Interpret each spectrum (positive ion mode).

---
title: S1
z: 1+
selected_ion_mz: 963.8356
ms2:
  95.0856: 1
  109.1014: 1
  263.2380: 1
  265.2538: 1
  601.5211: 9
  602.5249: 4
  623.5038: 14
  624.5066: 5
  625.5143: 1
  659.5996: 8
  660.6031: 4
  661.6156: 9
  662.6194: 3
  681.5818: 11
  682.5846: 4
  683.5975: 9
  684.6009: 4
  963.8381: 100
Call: Best ion formula, uncertain: C61H112NaO6+. Retention time: 29.5 min.
Peak formulas, by exact mass: 95.0856: C7H11+ | 109.1014: C8H13+ | 263.2380: C18H31O+ | 265.2538: C18H33O+ | 601.5211: C39H69O4+ | 623.5038: C39H68NaO4+ | 659.5996: C43H79O4+ | 661.6156: C43H81O4+ | 963.8381: precursor

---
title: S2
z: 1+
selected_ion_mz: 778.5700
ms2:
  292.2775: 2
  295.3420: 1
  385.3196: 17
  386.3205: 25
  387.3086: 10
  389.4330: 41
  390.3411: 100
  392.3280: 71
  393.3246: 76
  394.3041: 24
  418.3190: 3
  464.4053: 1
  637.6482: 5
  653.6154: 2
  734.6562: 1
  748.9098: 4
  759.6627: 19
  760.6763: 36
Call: Unknown. Retention time: 21.6 min.

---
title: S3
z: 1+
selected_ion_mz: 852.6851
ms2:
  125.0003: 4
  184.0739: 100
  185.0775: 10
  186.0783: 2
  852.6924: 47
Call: C50H95NO7P+; most likely C50H94NO7P as [M+H]+. No structure assigned. Class: Glycerophospholipids. Confidence 1.00. Retention time: 23.9 min.
Peak formulas, by exact mass: 184.0739: C5H15NO4P+ | 852.6924: precursor

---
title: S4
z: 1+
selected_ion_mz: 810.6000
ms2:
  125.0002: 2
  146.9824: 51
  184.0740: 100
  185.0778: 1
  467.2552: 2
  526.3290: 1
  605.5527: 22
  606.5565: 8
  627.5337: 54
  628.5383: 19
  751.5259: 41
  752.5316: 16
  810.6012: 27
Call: Composition C44H86NNaO8P+; not identified further. Class: Glycerophospholipids. Confidence 0.95. Retention time: 22.0 min.
Peak formulas, by exact mass: 146.9824: C2H5NaO4P+ | 605.5527: C39H73O4+ | 751.5259: C41H77NaO8P+ (loss of C3H9N) | 810.6012: precursor

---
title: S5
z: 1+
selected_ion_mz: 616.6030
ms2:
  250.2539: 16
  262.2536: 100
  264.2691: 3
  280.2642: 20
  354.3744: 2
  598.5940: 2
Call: Composition C41H78NO2+; not identified further. Class: Fatty Acyls. Confidence 0.99. Retention time: 24.2 min.
Peak formulas, by exact mass: 250.2539: C17H32N+ | 262.2536: C18H32N+ | 280.2642: C18H34NO+

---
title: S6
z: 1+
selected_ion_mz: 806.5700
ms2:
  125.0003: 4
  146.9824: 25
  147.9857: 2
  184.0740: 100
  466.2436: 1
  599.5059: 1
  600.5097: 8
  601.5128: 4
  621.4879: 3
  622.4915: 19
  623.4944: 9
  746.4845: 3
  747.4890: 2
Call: C46H81NO8P+; most likely C46H80NO8P as [M+H]+. No structure assigned. Class: Glycerophospholipids. Confidence 0.91. Retention time: 17.6 min.
Peak formulas, by exact mass: 125.0003: C2H6O4P+ | 184.0740: C5H15NO4P+

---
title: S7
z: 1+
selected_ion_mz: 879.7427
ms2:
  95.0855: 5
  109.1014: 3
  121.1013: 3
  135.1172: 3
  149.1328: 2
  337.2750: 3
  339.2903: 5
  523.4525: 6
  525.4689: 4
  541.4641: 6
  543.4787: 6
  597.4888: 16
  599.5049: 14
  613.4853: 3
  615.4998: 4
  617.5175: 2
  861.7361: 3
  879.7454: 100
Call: C57H99O6+; most likely C57H98O6 as [M+H]+. No structure assigned. Confidence 0.97. Retention time: 26.9 min.
Peak formulas, by exact mass: 95.0855: C7H11+ | 109.1014: C8H13+ | 121.1013: C9H13+ | 135.1172: C10H15+ | 149.1328: C11H17+ | 337.2750: C21H37O3+ | 339.2903: C21H39O3+ | 523.4525: C36H59O2+ | 525.4689: C36H61O2+ | 541.4641: C36H61O3+ | 543.4787: C36H63O3+ | 597.4888: C39H65O4+ | 599.5049: C39H67O4+ | 613.4853: C39H65O5+ | 615.4998: C39H67O5+ | 617.5175: C39H69O5+ | 861.7361: C57H97O5+ (loss of H2O) | 879.7454: precursor

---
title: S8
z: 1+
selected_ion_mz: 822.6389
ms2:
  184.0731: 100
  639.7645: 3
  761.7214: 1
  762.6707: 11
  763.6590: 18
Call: ether phosphatidylcholine; PC O-40:5; C48H88NO7P; [M+H]+. Only the total of carbons and double bonds is known. Retention time: 21.8 min.
Peak formulas, by exact mass: 184.0731: C5H15NO4P+

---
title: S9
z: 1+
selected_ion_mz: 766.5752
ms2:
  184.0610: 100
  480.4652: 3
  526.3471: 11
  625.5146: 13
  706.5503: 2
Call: Composition C44H81NO7P+; not identified further. Class: Glycerophospholipids. Confidence 0.92. Retention time: 19.7 min.
Peak formulas, by exact mass: 184.0610: C8H10NO4+

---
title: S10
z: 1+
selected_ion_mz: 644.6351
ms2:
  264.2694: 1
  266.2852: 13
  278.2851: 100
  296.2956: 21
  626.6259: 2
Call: Composition C43H82NO2+; not identified further. Class: Sphingolipids. Confidence 1.00. Retention time: 24.7 min.
Peak formulas, by exact mass: 266.2852: C18H36N+ | 278.2851: C19H36N+ | 296.2956: C19H38NO+

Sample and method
Organism or sample type: Homo sapiens
Instrument: LTQ Velos ETD
Preparation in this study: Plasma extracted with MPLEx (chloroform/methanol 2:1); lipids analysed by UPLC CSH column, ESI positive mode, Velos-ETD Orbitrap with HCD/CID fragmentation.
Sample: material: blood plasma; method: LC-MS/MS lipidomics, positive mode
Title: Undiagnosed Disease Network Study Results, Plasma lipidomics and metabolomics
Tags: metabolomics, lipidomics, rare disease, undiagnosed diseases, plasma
